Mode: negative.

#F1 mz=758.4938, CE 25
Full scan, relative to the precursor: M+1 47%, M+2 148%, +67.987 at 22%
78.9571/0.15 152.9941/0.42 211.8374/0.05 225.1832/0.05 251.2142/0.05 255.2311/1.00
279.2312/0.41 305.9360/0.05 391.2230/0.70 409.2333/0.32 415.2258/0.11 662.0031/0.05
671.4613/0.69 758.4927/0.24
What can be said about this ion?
Assigned ions: 391.2230 C19H36O6P-, 255.2311 C16H31O2-. Fragments are those of a phosphatidylserine. Mass fits PS 16:0_18:2, C40H74NO10P, as [M-H]-. Double-bond positions are not determined. tR 8.3 min.

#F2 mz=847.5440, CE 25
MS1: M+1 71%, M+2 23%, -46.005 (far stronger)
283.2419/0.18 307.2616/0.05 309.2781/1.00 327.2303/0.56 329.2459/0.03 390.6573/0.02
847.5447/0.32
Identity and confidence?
Assigned ions: 327.2303 C22H31O2-, 309.2781 C20H37O2-, 307.2616 C20H35O2-, 283.2419 C21H31-. The ion is C48H80O10P-. Class: Glycerophospholipids. tR 8.3 min.

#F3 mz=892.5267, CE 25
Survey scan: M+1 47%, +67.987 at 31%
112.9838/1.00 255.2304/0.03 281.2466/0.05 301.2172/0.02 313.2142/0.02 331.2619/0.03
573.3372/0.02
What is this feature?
The ion is C46H80NNaO12P-. Another ion of the same compound would help confirm this. tR 8.3 min.

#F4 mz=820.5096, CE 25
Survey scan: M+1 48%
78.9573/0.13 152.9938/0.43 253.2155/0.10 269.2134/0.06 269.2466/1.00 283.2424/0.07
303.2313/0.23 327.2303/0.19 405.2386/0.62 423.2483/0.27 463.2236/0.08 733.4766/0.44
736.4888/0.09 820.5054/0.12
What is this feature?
Fragment formulas: 733.4766 C42H70O8P-, 405.2386 C20H38O6P-, 269.2466 C17H33O2-, 152.9938 C3H6O5P-. [M-H]- of PS 17:0_22:6, C45H76NO10P (rule-based lipid annotation). Double-bond positions are not determined. tR 8.3 min.

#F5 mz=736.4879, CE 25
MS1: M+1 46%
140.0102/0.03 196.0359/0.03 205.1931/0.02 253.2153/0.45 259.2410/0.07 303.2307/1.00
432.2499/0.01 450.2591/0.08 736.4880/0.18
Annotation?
Main product ions: 450.2591 C21H41NO7P-, 303.2307 C20H31O2-, 259.2410 C19H31-, 253.2153 C16H29O2-. [M-H]- of PE 16:1_20:4, C41H72NO8P (rule-based lipid annotation). Double-bond positions are not determined. tR 8.3 min.

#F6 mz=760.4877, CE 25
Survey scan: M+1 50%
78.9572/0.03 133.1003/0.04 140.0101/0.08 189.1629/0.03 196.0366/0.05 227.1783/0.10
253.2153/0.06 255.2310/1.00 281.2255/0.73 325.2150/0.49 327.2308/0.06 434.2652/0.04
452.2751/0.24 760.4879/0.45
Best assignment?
The ion is C43H71NO8P-. Class: Glycerophospholipids. tR 8.3 min.

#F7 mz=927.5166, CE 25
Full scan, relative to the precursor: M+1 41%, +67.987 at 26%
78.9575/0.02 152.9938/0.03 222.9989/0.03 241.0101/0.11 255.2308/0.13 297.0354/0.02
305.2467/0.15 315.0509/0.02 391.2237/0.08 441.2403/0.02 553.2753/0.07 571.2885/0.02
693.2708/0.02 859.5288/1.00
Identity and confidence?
[M-H+HCOONa]- of PI 36:3, C45H81O13P. Another ion of the same compound would help confirm this. tR 8.3 min.

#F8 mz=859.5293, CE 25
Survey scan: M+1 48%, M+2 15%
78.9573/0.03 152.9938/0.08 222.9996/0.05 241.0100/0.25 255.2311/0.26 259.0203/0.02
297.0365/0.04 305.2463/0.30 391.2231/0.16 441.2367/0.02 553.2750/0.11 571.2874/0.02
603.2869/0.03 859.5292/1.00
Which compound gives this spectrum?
Fragment formulas: 391.2231 C19H36O6P-, 305.2463 C20H33O2-, 255.2311 C16H31O2-, 241.0100 C6H10O8P-. Head-group and chain ions give phosphatidylinositol: PI 16:0_20:3, C45H81O13P, [M-H]-. Double-bond positions are not determined. May be an in-source fragment of F7. tR 8.4 min.

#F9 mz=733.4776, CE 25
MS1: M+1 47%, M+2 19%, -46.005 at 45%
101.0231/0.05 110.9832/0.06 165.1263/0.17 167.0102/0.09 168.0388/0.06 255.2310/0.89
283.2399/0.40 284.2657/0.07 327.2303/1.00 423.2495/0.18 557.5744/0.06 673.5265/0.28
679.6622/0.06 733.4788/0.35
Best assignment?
Main product ions: 423.2495 C20H40O7P-, 327.2303 C22H31O2-, 255.2310 C16H31O2-, 165.1263 C11H17O-. The ion is C42H70O8P-. Class: Glycerophospholipids. tR 8.4 min.

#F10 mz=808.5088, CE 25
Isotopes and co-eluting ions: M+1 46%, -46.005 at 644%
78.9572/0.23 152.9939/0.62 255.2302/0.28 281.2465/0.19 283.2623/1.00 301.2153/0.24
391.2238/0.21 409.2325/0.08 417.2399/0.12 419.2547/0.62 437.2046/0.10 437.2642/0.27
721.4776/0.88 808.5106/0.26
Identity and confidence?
Fragment formulas: 721.4776 C41H70O8P-, 283.2623 C18H35O2-. [M-H]- of PS 18:0_20:5, C44H76NO10P (rule-based lipid annotation). Chain lengths come from the fragments; sn-positions and double-bond positions are open. tR 8.5 min.

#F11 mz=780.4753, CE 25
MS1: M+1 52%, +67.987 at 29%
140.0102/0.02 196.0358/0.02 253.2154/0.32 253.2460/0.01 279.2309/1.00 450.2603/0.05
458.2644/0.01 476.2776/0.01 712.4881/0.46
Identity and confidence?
[M-H+HCOONa]- of PE 34:3, C39H72NO8P. Another ion of the same compound would help confirm this. tR 8.5 min.

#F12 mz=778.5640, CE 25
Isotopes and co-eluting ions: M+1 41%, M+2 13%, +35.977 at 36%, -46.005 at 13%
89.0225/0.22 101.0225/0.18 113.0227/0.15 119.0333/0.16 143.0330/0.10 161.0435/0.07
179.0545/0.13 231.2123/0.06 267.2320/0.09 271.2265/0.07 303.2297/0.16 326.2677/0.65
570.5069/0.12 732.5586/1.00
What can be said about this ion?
Main product ions: 732.5586 C40H78NO10-, 326.2677 C19H36NO3-, 119.0333 C4H7O4-. The ion is C41H80NO12-. tR 8.5 min.

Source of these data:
Mass spectrometer: Thermo Q Exactive Plus Orbitrap
Study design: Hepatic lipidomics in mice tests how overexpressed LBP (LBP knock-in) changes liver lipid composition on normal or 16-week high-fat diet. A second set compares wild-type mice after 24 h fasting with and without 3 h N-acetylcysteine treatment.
Method: negative mode, reversed phase C18
Run type: pooled QC
This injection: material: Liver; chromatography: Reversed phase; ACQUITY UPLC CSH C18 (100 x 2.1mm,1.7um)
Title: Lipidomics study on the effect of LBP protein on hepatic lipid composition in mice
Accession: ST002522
